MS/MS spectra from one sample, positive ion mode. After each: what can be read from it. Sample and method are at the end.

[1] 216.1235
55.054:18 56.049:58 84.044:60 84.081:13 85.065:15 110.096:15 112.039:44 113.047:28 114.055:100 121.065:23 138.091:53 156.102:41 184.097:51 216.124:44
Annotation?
The ion is C10H18NO4+. Eluted at 2.1 min.
Assigned peaks: 55.054 = C4H7+; 56.049 = C3H6N+; 84.044 = C4H6NO+; 84.081 = C5H10N+; 85.065 = C5H9O+; 110.096 = C7H12N+; 112.039 = C5H6NO2+; 114.055 = C5H8NO2+; 121.065 = C8H9O+; 138.091 = C8H12NO+; 156.102 = C8H14NO2+; 184.097 = C9H14NO3+; 216.124 = precursor

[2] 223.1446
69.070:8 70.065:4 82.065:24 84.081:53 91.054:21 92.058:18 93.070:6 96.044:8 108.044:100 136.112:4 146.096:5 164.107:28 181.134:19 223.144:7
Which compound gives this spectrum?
The ion is C12H19N2O2+. Eluted at 2.3 min.
Assigned peaks: 69.070 = C5H9+; 70.065 = C4H8N+; 82.065 = C5H8N+; 84.081 = C5H10N+; 91.054 = C7H7+; 93.070 = C7H9+; 96.044 = C5H6NO+; 108.044 = C6H6NO+; 146.096 = C10H12N+; 164.107 = C10H14NO+; 181.134 = C10H17N2O+; 223.144 = precursor

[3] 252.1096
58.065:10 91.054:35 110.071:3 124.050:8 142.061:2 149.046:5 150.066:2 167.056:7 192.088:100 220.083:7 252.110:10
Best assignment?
Likely formula C10H13N5O3 ([M+H]+, ion C10H14N5O3+). Eluted at 2.1 min.
Assigned peaks: 58.065 = C3H8N+; 91.054 = C7H7+; 124.050 = C5H6N3O+; 149.046 = C6H5N4O+; 167.056 = C6H7N4O2+; 192.088 = C8H10N5O+; 220.083 = C9H10N5O2+; 252.110 = precursor

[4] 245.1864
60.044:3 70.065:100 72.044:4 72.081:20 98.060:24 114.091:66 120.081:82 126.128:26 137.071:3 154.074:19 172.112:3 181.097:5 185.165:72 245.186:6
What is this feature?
Likely formula C12H24N2O3 ([M+H]+, ion C12H25N2O3+). Eluted at 2.0 min.
Assigned peaks: 70.065 = C4H8N+; 72.044 = C3H6NO+; 72.081 = C4H10N+; 98.060 = C5H8NO+; 114.091 = C6H12NO+; 120.081 = C8H10N+; 126.128 = C8H16N+; 185.165 = C10H21N2O+; 245.186 = precursor

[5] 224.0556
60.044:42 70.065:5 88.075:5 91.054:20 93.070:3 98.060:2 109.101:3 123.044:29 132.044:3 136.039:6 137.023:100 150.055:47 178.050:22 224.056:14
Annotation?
Likely formula C10H9NO5 ([M+H]+, ion C10H10NO5+). Eluted at 2.3 min.
Ranked candidates: N-(2,3-Dihydroxybenzoyl)-serine, O=C(NC(CO)C(=O)O)c1cccc(O)c1O as [M+H-H2O]+: 17%; O=C(O)C1COC(c2cccc(O)c2O)=N1 as [M+H]+ (in silico): 6%; not listed: 77%
Assigned peaks: 60.044 = C2H6NO+; 91.054 = C7H7+; 123.044 = C7H7O2+; 136.039 = C7H6NO2+; 137.023 = C7H5O3+; 150.055 = C8H8NO2+; 178.050 = C9H8NO3+; 224.056 = precursor

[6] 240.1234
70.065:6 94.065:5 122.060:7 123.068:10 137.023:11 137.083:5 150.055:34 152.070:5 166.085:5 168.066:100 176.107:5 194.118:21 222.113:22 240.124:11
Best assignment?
Likely formula C12H17NO4 ([M+H]+, ion C12H18NO4+). Eluted at 2.0 min.
Ranked candidates for C12H17NO4 [M+H]+: CCC(CO)NC1=C(C)C(=O)C(=O)C(C)=C1O: 22%; CCC1(O)c2cc(C)nc(OC)c2COC1O: 4%; Cc1ncc(CO)c(C2OC(C)C(C)O2)c1O (in silico): 3%; not listed: 71%
Assigned peaks: 70.065 = C4H8N+; 94.065 = C6H8N+; 122.060 = C7H8NO+; 123.068 = C7H9NO+•; 137.023 = C7H5O3+; 150.055 = C8H8NO2+; 152.070 = C8H10NO2+; 166.085 = C9H12NO2+; 168.066 = C8H10NO3+; 176.107 = C11H14NO+; 194.118 = C11H16NO2+; 222.113 = C12H16NO3+; 240.124 = precursor

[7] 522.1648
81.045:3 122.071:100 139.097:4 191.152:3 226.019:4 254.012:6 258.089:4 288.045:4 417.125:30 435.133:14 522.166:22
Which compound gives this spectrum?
Not annotated. Eluted at 2.3 min.

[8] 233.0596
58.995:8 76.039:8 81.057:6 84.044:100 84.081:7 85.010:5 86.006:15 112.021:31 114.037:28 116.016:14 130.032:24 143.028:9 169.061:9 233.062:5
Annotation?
The ion is C8H13N2O4S+. Eluted at 2.3 min.
Assigned peaks: 58.995 = C2H3S+; 76.039 = C2H6NO2+; 84.044 = C4H6NO+; 84.081 = C5H10N+; 85.010 = C4H5S+; 86.006 = C3H4NS+; 112.021 = C5H6NS+; 114.037 = C5H8NS+; 116.016 = C4H6NOS+; 130.032 = C5H8NOS+; 143.028 = C5H7N2OS+; 169.061 = C7H9N2O3+

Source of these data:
Organism or sample type: Escherichia coli
Acquired on: Orbitrap ID-X
Preparation in this study: Culture extracts made by butanol extraction, XAD resin adsorption or methanol pellet extraction; non-targeted LC-MS/MS on an Orbitrap ID-X.
Method: Orbitrap ID-X LC-MS/MS
Extract: butanol
Study: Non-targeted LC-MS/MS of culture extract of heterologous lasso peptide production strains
